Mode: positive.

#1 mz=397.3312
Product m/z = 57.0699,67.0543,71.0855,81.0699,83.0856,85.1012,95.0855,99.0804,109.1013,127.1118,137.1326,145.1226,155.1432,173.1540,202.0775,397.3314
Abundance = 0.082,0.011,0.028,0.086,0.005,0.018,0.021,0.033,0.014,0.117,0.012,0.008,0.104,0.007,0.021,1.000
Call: The ion is C24H45O4+. Class: Fatty Acyls. Estimated probability 0.99. RT 956 s. CE 23.
Fragment ions: 397.3314 C24H45O4+ precursor; 173.1540 C10H21O2+; 155.1432 C10H19O+; 145.1226 C8H17O2+; 137.1326 C10H17+; 127.1118 C8H15O+; 109.1013 C8H13+; 99.0804 C6H11O+; 95.0855 C7H11+; 85.1012 C6H13+; 83.0856 C6H11+; 81.0699 C6H9+; 71.0855 C5H11+; 67.0543 C5H7+; 57.0699 C4H9+

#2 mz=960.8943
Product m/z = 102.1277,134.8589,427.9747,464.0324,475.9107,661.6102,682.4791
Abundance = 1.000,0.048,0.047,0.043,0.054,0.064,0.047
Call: The ion is C61H118NO6+. Class: Glycerolipids. Estimated probability 0.91. RT 949 s. CE 23.

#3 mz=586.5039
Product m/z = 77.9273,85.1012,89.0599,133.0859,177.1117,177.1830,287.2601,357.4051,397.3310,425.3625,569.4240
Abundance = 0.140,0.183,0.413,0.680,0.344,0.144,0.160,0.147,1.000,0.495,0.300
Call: Best ion formula, uncertain: C34H68NO6+. RT 943 s. CE 23.
Fragment ions: 425.3625 C26H49O4+; 397.3310 C24H45O4+; 287.2601 C20H33N+•; 85.1012 C6H13+

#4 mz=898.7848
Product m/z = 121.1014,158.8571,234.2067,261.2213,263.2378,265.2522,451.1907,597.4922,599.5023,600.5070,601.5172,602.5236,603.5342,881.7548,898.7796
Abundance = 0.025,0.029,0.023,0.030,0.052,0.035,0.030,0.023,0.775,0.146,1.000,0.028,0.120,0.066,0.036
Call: triacylglycerol; TG 54:5; C57H100O6; [M+NH4]+. Only the total of carbons and double bonds is known. RT 945 s. CE 23.
Fragment ions: 898.7796 C57H104NO6+ precursor; 603.5342 C39H71O4+; 601.5172 C39H69O4+; 599.5023 C39H67O4+; 263.2378 C18H31O+

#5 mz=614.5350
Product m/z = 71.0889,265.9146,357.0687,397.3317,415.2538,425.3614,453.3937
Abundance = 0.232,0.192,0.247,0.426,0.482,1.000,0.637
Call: C36H72NO6+; most likely C36H68O6 as [M+NH4]+. No structure assigned. Estimated probability 0.97. RT 952 s. CE 23.
Fragment ions: 453.3937 C28H53O4+; 425.3614 C26H49O4+; 397.3317 C24H45O4+

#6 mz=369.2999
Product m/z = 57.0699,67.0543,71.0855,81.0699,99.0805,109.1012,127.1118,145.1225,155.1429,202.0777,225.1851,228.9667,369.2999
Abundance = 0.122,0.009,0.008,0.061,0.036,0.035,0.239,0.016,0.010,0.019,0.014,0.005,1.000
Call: The ion is C22H41O4+. Class: Fatty Acyls. Estimated probability 1.00. RT 955 s. CE 23.
Fragment ions: 369.2999 C22H41O4+ precursor; 225.1851 C14H25O2+; 155.1429 C10H19O+; 145.1225 C8H17O2+; 127.1118 C8H15O+; 109.1012 C8H13+; 99.0805 C6H11O+; 81.0699 C6H9+; 57.0699 C4H9+

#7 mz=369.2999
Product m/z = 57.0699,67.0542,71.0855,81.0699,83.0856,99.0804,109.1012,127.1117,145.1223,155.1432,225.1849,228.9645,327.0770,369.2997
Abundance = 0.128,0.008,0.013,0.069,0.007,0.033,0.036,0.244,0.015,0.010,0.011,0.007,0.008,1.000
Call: The ion is C22H41O4+. Possibly formed in the source. Estimated probability 1.00. RT 944 s. CE 23.
Fragment ions: 369.2997 C22H41O4+ precursor; 225.1849 C14H25O2+; 155.1432 C10H19O+; 145.1223 C8H17O2+; 127.1117 C8H15O+; 109.1012 C8H13+; 99.0804 C6H11O+; 81.0699 C6H9+; 71.0855 C5H11+; 57.0699 C4H9+

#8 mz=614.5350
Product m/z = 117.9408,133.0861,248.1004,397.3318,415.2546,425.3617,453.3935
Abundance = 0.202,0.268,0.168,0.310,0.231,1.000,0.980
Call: Best ion formula, uncertain: C36H72NO6+. RT 942 s. CE 23.
Fragment ions: 453.3935 C28H53O4+; 425.3617 C26H49O4+; 397.3318 C24H45O4+

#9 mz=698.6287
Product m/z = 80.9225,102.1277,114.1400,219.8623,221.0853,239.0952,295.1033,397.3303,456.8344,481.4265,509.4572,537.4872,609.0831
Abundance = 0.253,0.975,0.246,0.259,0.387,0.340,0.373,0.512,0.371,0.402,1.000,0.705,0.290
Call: The ion is C42H84NO6+. Class: Glycerolipids. Estimated probability 0.99. RT 958 s. CE 23.
Fragment ions: 537.4872 C34H65O4+; 509.4572 C32H61O4+; 397.3303 C24H45O4+

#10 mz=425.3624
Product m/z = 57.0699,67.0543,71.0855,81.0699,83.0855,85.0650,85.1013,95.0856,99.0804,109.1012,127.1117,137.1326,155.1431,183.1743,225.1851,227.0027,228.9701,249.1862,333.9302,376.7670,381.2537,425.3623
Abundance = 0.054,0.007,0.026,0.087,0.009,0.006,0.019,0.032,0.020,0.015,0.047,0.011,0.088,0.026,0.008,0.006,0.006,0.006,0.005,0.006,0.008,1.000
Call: The ion is C26H49O4+. Possibly formed in the source. Estimated probability 1.00. RT 950 s. CE 23.
Fragment ions: 425.3623 C26H49O4+ precursor; 225.1851 C14H25O2+; 183.1743 C12H23O+; 155.1431 C10H19O+; 137.1326 C10H17+; 127.1117 C8H15O+; 109.1012 C8H13+; 99.0804 C6H11O+; 95.0856 C7H11+; 85.1013 C6H13+; 85.0650 C5H9O+; 83.0855 C6H11+; 81.0699 C6H9+; 71.0855 C5H11+; 67.0543 C5H7+; 57.0699 C4H9+

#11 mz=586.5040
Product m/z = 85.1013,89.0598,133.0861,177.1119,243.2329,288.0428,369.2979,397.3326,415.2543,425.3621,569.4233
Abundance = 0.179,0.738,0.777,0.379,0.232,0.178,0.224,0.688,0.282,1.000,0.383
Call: Best ion formula, uncertain: C34H68NO6+. RT 954 s. CE 23.
Fragment ions: 425.3621 C26H49O4+; 85.1013 C6H13+

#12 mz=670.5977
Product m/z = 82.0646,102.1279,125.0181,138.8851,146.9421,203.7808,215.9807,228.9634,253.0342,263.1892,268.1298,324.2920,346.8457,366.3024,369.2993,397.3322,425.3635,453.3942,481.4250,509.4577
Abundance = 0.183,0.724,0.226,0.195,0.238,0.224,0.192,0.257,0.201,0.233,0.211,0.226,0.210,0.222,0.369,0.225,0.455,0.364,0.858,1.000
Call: The ion is C40H80NO6+. Class: Glycerolipids. Estimated probability 0.99. RT 951 s. CE 23.
Fragment ions: 509.4577 C32H61O4+; 481.4250 C30H57O4+; 453.3942 C28H53O4+; 425.3635 C26H49O4+; 397.3322 C24H45O4+; 369.2993 C22H41O4+

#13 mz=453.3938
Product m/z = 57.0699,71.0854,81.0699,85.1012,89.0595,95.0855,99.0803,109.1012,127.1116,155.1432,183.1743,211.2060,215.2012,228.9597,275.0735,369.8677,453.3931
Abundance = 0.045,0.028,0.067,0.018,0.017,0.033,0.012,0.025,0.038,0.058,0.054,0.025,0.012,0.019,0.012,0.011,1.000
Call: The ion is C28H53O4+. Possibly formed in the source. Estimated probability 0.94. RT 945 s. CE 23.
Fragment ions: 453.3931 C28H53O4+ precursor; 215.2012 C13H27O2+; 211.2060 C14H27O+; 183.1743 C12H23O+; 155.1432 C10H19O+; 127.1116 C8H15O+; 109.1012 C8H13+; 99.0803 C6H11O+; 95.0855 C7H11+; 85.1012 C6H13+; 81.0699 C6H9+; 71.0854 C5H11+; 57.0699 C4H9+

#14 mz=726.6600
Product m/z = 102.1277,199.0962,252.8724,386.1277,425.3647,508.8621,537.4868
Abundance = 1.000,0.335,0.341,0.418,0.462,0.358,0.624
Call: The ion is C44H88NO6+. Class: Glycerolipids. Estimated probability 0.90. RT 939 s. CE 23.
Fragment ions: 537.4868 C34H65O4+; 199.0962 C10H15O4+

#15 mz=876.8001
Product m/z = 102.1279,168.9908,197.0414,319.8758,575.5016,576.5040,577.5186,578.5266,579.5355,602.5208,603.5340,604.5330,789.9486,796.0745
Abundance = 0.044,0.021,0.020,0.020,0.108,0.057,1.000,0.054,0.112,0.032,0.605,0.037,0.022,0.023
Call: triacylglycerol; TG 52:2; C55H102O6; [M+NH4]+. Sum composition; the individual chains are not resolved. RT 952 s. CE 23.
Fragment ions: 603.5340 C39H71O4+; 579.5355 C37H71O4+; 577.5186 C37H69O4+; 575.5016 C37H67O4+; 102.1279 C6H16N+

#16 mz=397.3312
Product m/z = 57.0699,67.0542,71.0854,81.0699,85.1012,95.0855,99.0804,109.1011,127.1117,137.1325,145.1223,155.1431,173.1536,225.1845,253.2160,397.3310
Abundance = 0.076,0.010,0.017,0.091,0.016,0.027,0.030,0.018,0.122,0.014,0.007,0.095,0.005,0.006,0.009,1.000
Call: The ion is C24H45O4+. Class: Fatty Acyls. Possibly formed in the source. Estimated probability 0.99. RT 945 s. CE 23.
Fragment ions: 397.3310 C24H45O4+ precursor; 253.2160 C16H29O2+; 225.1845 C14H25O2+; 173.1536 C10H21O2+; 155.1431 C10H19O+; 145.1223 C8H17O2+; 137.1325 C10H17+; 127.1117 C8H15O+; 109.1011 C8H13+; 99.0804 C6H11O+; 95.0855 C7H11+; 85.1012 C6H13+; 81.0699 C6H9+; 71.0854 C5H11+; 67.0542 C5H7+; 57.0699 C4H9+

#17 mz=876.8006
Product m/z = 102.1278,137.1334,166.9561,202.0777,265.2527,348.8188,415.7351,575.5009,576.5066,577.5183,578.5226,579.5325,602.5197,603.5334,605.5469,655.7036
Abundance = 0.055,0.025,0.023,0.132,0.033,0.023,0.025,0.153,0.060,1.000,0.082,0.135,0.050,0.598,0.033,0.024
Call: Level 3: TG 52:2 | C55H102O6 | [M+NH4]+. Only the total of carbons and double bonds is known. RT 940 s. CE 23.
Fragment ions: 603.5334 C39H71O4+; 577.5183 C37H69O4+; 102.1278 C6H16N+

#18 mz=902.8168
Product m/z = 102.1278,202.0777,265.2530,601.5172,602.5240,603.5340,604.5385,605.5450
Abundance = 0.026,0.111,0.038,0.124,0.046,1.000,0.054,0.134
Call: [M+NH4]+ of TG 54:3, C57H104O6 (rule-based lipid annotation). Sum composition; the individual chains are not resolved. RT 956 s. CE 23.
Fragment ions: 603.5340 C39H71O4+; 601.5172 C39H69O4+; 202.0777 C16H10+•

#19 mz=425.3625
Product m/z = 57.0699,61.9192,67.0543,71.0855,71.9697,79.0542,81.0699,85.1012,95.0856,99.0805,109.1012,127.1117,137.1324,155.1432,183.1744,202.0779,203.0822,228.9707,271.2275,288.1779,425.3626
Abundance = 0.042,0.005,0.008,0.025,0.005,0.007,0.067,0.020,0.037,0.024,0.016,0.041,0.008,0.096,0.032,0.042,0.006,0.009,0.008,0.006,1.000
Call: The ion is C26H49O4+. Possibly formed in the source. Estimated probability 1.00. RT 939 s. CE 23.
Fragment ions: 425.3626 C26H49O4+ precursor; 271.2275 C16H31O3+; 183.1744 C12H23O+; 155.1432 C10H19O+; 137.1324 C10H17+; 127.1117 C8H15O+; 109.1012 C8H13+; 99.0805 C6H11O+; 95.0856 C7H11+; 85.1012 C6H13+; 81.0699 C6H9+; 79.0542 C6H7+; 71.0855 C5H11+; 67.0543 C5H7+; 57.0699 C4H9+

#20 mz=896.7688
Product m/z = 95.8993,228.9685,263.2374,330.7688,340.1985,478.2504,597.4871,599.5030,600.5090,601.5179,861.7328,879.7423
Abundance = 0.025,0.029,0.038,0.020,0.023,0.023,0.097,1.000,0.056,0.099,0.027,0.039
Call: Level 3: TG 54:6 | C57H98O6 | [M+NH4]+. Only the total of carbons and double bonds is known. RT 946 s. CE 23.
Fragment ions: 601.5179 C39H69O4+; 599.5030 C39H67O4+; 597.4871 C39H65O4+

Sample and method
Species: Homo sapiens
MS platform: Thermo Orbitrap Exploris 240
Strain: HFF-hTERT fibroblasts
Treatment: HCMV infection (TB40/E-GFP)
Time: 72 hours post infection
Material: cultured fibroblast cells
This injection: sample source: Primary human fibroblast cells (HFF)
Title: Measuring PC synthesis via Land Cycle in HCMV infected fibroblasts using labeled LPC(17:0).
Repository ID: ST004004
